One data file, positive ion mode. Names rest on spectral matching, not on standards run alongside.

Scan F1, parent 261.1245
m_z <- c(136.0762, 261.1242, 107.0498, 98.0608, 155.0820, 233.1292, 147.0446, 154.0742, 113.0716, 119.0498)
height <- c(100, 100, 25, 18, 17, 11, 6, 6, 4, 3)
ann <- c("C8H10NO+ tyrosine immonium", "C14H17N2O3+ precursor", "C7H7O+ hydroxybenzyl", "C5H8NO+ (loss of C9H9NO2)", "C7H11N2O2+ (*C1N=C(O)C2CCCN2C1=O)", "C13H17N2O2+ (loss of CO)", "C9H7O2+ (loss of C5H10N2O)", NA, "C5H9N2O+ (loss of C9H8O2)", "C8H7O+ (loss of C6H10N2O2)")
Interpretation: cyclo(tyrosyl-prolyl), C14H16N2O3, [M+H]+, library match (level 2). SMILES C1(O)=NC(Cc2ccc(O)cc2)C(=O)N2CCCC12. tR 2.6 min.

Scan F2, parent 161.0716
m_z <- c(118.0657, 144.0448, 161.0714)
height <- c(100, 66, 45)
ann <- c("C8H8N+ (loss of HNCO)", "C9H6NO+ (loss of NH3)", "C9H9N2O+ precursor")
Interpretation: C9H9N2O+; most likely C9H8N2O as [M+H]+. No structure assigned. Likely class: Indoles and derivatives. tR 2.7 min.
Ranked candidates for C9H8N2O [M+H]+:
1H-indole-3-carboxamide, NC(=O)c1c[nH]c2ccccc12, p=19%
not listed, p=81%

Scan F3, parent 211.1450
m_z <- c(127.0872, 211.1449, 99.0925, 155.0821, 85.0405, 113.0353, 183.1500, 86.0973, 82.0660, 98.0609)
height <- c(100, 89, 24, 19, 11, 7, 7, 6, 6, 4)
ann <- c("C6H11N2O+ (loss of C5H8O)", "C11H19N2O2+ precursor", "C5H11N2+ (loss of C6H8O2)", "C7H11N2O2+ (loss of C4H8)", "C3H5N2O+ (loss of C8H14O)", "C4H5N2O2+ (loss of C7H14)", "C10H19N2O+ (loss of CO)", "C5H12N+ (loss of C6H7NO2)", "C5H8N+ (loss of C6H11NO2)", NA)
Interpretation: Ion formula C11H19N2O2+; adduct and structure open. Likely class: Carboxylic acids and derivatives. tR 2.4 min.

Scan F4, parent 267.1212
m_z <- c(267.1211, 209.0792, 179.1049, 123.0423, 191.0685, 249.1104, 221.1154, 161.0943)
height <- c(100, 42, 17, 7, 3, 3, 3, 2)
ann <- c("C12H20NaO5+ precursor", "C9H14NaO4+ (loss of C3H6O)", "C9H16NaO2+ (loss of C3H4O3)", "C5H8NaO2+ (loss of C7H12O3)", "C9H12NaO3+ (loss of C3H8O2)", "C12H18NaO4+ (loss of H2O)", "C11H18NaO3+ (loss of CH2O2)", NA)
Interpretation: C12H20NaO5+; most likely C12H20O5 as [M+Na]+. No structure assigned. tR 2.7 min.

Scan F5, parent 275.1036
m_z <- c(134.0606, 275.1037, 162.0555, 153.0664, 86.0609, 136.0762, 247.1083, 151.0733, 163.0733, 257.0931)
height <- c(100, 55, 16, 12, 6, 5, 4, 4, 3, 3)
ann <- c("C8H8NO+ (loss of C6H7NO3)", "C14H15N2O4+ precursor", "C9H8NO2+ (loss of C5H7NO2)", "C7H9N2O2+ (loss of C7H6O2)", "C4H8NO+ (loss of C10H7NO3)", "C8H10NO+ (loss of C6H5NO3)", "C13H15N2O3+ (loss of CO)", NA, NA, NA)
Interpretation: C14H15N2O4+; most likely C14H14N2O4 as [M+H]+. No structure assigned. Likely class: Carboxylic acids and derivatives. tR 2.6 min.
Ranked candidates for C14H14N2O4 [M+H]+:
O=C1NC(=Cc2ccc(O)cc2)C(=O)N2CC(O)CC12 (in silico), p=16%
O=C1NC(=Cc2ccc(O)cc2)C(=O)N2CCC(O)C12 (in silico), p=3%
not listed, p=81%

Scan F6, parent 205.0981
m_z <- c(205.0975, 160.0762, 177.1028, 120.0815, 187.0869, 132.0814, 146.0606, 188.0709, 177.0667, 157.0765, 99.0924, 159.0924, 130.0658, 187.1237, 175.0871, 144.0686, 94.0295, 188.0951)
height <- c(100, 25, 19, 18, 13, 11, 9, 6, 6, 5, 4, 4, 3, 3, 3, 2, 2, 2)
ann <- c("C11H13N2O2+ precursor", "C10H10NO+ (loss of CH3NO)", "C10H13N2O+ (loss of CO)", "C8H10N+ (loss of C3H3NO2)", "C11H11N2O+ (loss of H2O)", "C9H10N+ (loss of C2H3NO2)", "C9H8NO+ (loss of C2H5NO)", "C11H10NO2+ (loss of NH3)", "C9H9N2O2+ (loss of C2H4)", "C10H9N2+ (loss of CH4O2)", NA, "C10H11N2+ (loss of CH2O2)", "C9H8N+ (loss of C2H5NO2)", NA, "C10H11N2O+ (loss of CH2O)", NA, "C5H4NO+ (loss of C6H9NO)", NA)
Interpretation: C11H13N2O2+; most likely C11H12N2O2 as [M+H]+. No structure assigned. tR 2.7 min.

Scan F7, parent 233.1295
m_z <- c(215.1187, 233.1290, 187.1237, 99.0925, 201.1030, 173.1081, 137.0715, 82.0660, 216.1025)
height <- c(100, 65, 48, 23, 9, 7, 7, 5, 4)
ann <- c("C13H15N2O+ (loss of H2O)", "C13H17N2O2+ precursor", "C12H15N2+ (loss of CH2O2)", "C5H11N2+ (loss of C8H6O2)", "C12H13N2O+ (loss of CH4O)", "C11H13N2+ (loss of C2H4O2)", "C7H9N2O+ (loss of C6H8O)", "C5H8N+ (loss of C8H9NO2)", "C13H14NO2+ (loss of NH3)")
Interpretation: Ion formula C13H17N2O2+; adduct and structure open. tR 2.5 min.

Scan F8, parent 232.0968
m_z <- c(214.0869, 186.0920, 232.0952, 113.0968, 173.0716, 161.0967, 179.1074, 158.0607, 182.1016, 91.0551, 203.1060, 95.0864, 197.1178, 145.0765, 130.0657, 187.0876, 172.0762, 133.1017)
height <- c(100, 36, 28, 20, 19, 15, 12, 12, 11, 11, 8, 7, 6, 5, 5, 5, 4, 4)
ann <- c("C13H12NO2+ (loss of H2O)", "C12H12NO+ (loss of CH2O2)", "C13H14NO3+ precursor", NA, NA, "C11H13O+ (loss of C2HNO2)", NA, "C10H8NO+ (loss of C3H6O2)", NA, "C7H7+ (loss of C6H7NO3)", NA, "C7H11+ (loss of C6H3NO3)", NA, NA, "C9H8N+ (loss of C4H6O3)", NA, NA, NA)
Interpretation: Formula C13H13NO3 ([M+H]+), rings plus double bonds: 8. No structure assigned. tR 2.4 min.

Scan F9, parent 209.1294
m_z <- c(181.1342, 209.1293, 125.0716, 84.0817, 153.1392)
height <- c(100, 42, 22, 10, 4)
ann <- c("C10H17N2O+ (loss of CO)", "C11H17N2O2+ precursor", "C6H9N2O+ (loss of C5H8O)", "C5H10N+ (loss of C6H7NO2)", NA)
Interpretation: Tentative composition C11H17N2O2+. This ion alone may not settle the call. tR 2.6 min.

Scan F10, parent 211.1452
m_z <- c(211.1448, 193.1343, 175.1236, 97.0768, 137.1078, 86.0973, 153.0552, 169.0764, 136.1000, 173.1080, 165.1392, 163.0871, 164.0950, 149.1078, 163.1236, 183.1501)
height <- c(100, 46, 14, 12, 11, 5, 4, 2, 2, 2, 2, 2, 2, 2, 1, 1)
ann <- c("C11H19N2O2+ precursor", "C11H17N2O+ (loss of H2O)", "C11H15N2+ (loss of 2 H2O)", "C5H9N2+ (loss of C6H10O2)", "C8H13N2+ (loss of C3H6O2)", "C5H12N+ (loss of C6H7NO2)", NA, NA, NA, NA, "C10H17N2+ (loss of CH2O2)", "C9H11N2O+ (loss of C2H8O)", NA, NA, NA, NA)
Interpretation: Ion formula C11H19N2O2+; adduct and structure open. tR 2.6 min.

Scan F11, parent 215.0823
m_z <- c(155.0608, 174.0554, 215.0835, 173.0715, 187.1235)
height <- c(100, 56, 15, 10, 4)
ann <- c("C10H7N2+ (loss of C2H4O2)", "C10H8NO2+ (loss of C2H3N)", "C12H11N2O2+ precursor", "C10H9N2O+ (loss of C2H2O)", NA)
Interpretation: Ion formula C12H11N2O2+; adduct and structure open. tR 2.7 min.

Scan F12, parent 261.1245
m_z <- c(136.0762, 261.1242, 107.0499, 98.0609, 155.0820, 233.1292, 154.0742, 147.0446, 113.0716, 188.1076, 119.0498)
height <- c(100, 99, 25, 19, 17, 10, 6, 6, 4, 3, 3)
ann <- c("C8H10NO+ tyrosine immonium", "C14H17N2O3+ precursor", "C7H7O+ hydroxybenzyl", "C5H8NO+ (loss of C9H9NO2)", "C7H11N2O2+ (*C1N=C(O)C2CCCN2C1=O)", "C13H17N2O2+ (loss of CO)", NA, "C9H7O2+ (loss of C5H10N2O)", "C5H9N2O+ (loss of C9H8O2)", "C12H14NO+ (loss of C2H3NO2)", "C8H7O+ (loss of C6H10N2O2)")
Interpretation: Putatively cyclo(tyrosyl-prolyl) (C14H16N2O3, [M+H]+): C1(O)=NC(Cc2ccc(O)cc2)C(=O)N2CCCC12. tR 2.5 min.

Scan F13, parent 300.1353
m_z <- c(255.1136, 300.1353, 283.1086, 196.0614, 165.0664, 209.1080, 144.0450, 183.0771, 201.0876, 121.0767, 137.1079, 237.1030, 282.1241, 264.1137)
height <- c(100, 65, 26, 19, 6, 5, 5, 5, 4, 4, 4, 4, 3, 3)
ann <- c("C15H15N2O2+ (loss of CH3NO)", "C16H18N3O3+ precursor", "C16H15N2O3+ (loss of NH3)", NA, "C8H9N2O2+ (loss of C8H9NO)", "C14H13N2+ (loss of C2H5NO3)", "C9H6NO+ (loss of C7H12N2O2)", "C8H11N2O3+ (loss of C8H7N)", NA, "C7H9N2+ (loss of C9H9NO3)", "C8H13N2+ (loss of C8H5NO3)", NA, NA, NA)
Interpretation: C16H18N3O3+; most likely C16H17N3O3 as [M+H]+. No structure assigned. tR 2.7 min.
Ranked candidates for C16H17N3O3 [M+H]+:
O=C1C2CC3(O)c4ccccc4NC3N2C(=O)C2CCCN12, p=50%
O=C1C(CC23OC2Nc2ccccc23)N=C(O)C2CCCN12 (in silico), p=4%
not listed, p=46%

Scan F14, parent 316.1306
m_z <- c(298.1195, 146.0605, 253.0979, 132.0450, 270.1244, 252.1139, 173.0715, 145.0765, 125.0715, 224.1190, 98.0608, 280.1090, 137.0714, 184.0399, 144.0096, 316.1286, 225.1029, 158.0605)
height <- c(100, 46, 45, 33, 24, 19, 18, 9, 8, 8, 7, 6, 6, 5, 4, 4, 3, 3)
ann <- c("C16H16N3O3+ (loss of H2O)", "C9H8NO+ (loss of C7H10N2O3)", "C15H13N2O2+ (loss of CH5NO2)", "C8H6NO+ (loss of C8H12N2O3)", "C15H16N3O2+ (loss of CH2O2)", "C15H14N3O+ (loss of CH2O2 + H2O)", "C10H9N2O+ (loss of C6H9NO3)", "C9H9N2+ (loss of C7H9NO4)", "C6H9N2O+ (loss of C10H9NO3)", "C14H14N3+ (loss of C2H4O4)", "C5H8NO+", "C16H14N3O2+ (loss of 2 H2O)", "C7H9N2O+ (loss of C9H9NO3)", "C11H6NO2+ (loss of C5H12N2O2)", NA, "C16H18N3O4+ precursor", NA, NA)
Interpretation: C16H18N3O4+; most likely C16H17N3O4 as [M+H]+. No structure assigned. tR 2.6 min.
Ranked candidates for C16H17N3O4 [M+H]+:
Asperochramide D, O=C1NC(CC2(O)C(=O)Nc3ccccc32)C(=O)N2CCCC12, p=34%
O=C1C2CC3(O)c4cccc(O)c4NC3N2C(=O)C2CCCN12 (in silico), p=3%
not listed, p=63%

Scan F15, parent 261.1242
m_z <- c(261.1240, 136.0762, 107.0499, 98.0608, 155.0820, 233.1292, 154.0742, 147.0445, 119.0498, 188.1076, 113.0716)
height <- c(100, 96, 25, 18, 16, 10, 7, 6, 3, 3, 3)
ann <- c("C14H17N2O3+ precursor", "C8H10NO+ tyrosine immonium", "C7H7O+ hydroxybenzyl", "C5H8NO+ (loss of C9H9NO2)", "C7H11N2O2+ (*C1N=C(O)C2CCCN2C1=O)", "C13H17N2O2+ (loss of CO)", NA, "C9H7O2+ (loss of C5H10N2O)", "C8H7O+ (loss of C6H10N2O2)", "C12H14NO+ (loss of C2H3NO2)", "C5H9N2O+ (loss of C9H8O2)")
Interpretation: Neutral formula C14H16N2O3 ([M+H]+); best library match cyclo(tyrosyl-prolyl), SMILES O=C1C(Cc2ccc(O)cc2)N=C(O)C2CCCN12. Belongs to Carboxylic acids and derivatives. tR 2.8 min.

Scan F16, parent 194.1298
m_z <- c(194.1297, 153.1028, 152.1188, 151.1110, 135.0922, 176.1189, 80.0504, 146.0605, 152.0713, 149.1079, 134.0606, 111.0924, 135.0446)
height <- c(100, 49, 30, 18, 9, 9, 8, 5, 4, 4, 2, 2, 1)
ann <- c("C10H16N3O+ precursor", "C8H13N2O+ (loss of C2H3N)", "C8H14N3+ (loss of C2H2O)", "C8H13N3+•", "C8H11N2+ (loss of C2H5NO)", "C10H14N3+ (loss of H2O)", "C5H6N+ (loss of C5H10N2O)", NA, NA, "C9H13N2+ (loss of CH3NO)", "C8H8NO+ (loss of C2H8N2)", NA, NA)
Interpretation: Ion formula C10H16N3O+; adduct and structure open. tR 2.7 min.

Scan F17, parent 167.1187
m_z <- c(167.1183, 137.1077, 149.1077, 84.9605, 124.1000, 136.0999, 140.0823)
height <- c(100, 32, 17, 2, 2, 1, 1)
ann <- c("C9H15N2O+ precursor", "C8H13N2+ (loss of CH2O)", "C9H13N2+ (loss of H2O)", NA, NA, NA, NA)
Interpretation: C9H15N2O+; most likely C9H14N2O as [M+H]+. No structure assigned. tR 2.7 min.
Ranked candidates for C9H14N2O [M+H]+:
2-(3,5,6-trimethylpyrazin-2-yl)ethanol, Cc1nc(C)c(CCO)nc1C, p=18%
not listed, p=82%

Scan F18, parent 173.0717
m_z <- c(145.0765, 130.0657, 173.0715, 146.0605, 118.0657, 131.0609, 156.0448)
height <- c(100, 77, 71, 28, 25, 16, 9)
ann <- c("C9H9N2+ (loss of CO)", "C9H8N+ (loss of HNCO)", "C10H9N2O+ precursor", "C9H8NO+ (loss of HCN)", "C8H8N+ (loss of C2HNO)", "C8H7N2+ (loss of C2H2O)", "C10H6NO+ (loss of NH3)")
Interpretation: Ion formula C10H9N2O+; adduct and structure open. tR 2.4 min.

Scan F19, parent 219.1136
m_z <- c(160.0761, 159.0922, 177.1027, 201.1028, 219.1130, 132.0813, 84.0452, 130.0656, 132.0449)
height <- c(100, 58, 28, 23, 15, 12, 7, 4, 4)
ann <- c("C10H10NO+ (loss of C2H5NO)", "C10H11N2+ (loss of C2H4O2)", "C10H13N2O+ (loss of C2H2O)", "C12H13N2O+ (loss of H2O)", "C12H15N2O2+ precursor", "C9H10N+ (loss of C3H5NO2)", "C4H6NO+ (loss of C8H9NO)", NA, NA)
Interpretation: C12H15N2O2+; most likely C12H14N2O2 as [M+H]+. No structure assigned. Likely class: Indoles and derivatives. tR 2.6 min.
Ranked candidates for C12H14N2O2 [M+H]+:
N-Acetylserotonin, CC(=O)NCCc1c[nH]c2ccc(O)cc12, p=11%
3a-acetoxyl-1,2,3,3a,8,8a-hexahydropyrrolo-[2,3-b]indol, CC(=O)OC12CCNC1Nc1ccccc12, p=3%
not listed, p=86%

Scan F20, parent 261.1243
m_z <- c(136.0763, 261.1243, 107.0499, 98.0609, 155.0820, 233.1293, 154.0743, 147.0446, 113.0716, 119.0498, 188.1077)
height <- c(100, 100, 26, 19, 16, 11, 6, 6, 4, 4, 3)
ann <- c("C8H10NO+ tyrosine immonium", "C14H17N2O3+ precursor", "C7H7O+ hydroxybenzyl", "C5H8NO+ (loss of C9H9NO2)", "C7H11N2O2+ (*C1N=C(O)C2CCCN2C1=O)", "C13H17N2O2+ (loss of CO)", NA, "C9H7O2+ (loss of C5H10N2O)", "C5H9N2O+ (loss of C9H8O2)", "C8H7O+ (loss of C6H10N2O2)", "C12H14NO+ (loss of C2H3NO2)")
Interpretation: [M+H]+ of cyclo(tyrosyl-prolyl) (C14H16N2O3); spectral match. O=C1C(Cc2ccc(O)cc2)N=C(O)C2CCCN12. Compound class: Organic acids and derivatives > Carboxylic acids and derivatives. tR 2.4 min.

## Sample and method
Listed for the study as a whole: Epicoccum, Bacillus
Acquired on: Q Exactive
Preparation in this study: Crude extracts of 1 L cultures grown for 1 week; analysed on a Q Exactive mass spectrometer.
This injection: time: 1 week; material: crude extract of culture
Data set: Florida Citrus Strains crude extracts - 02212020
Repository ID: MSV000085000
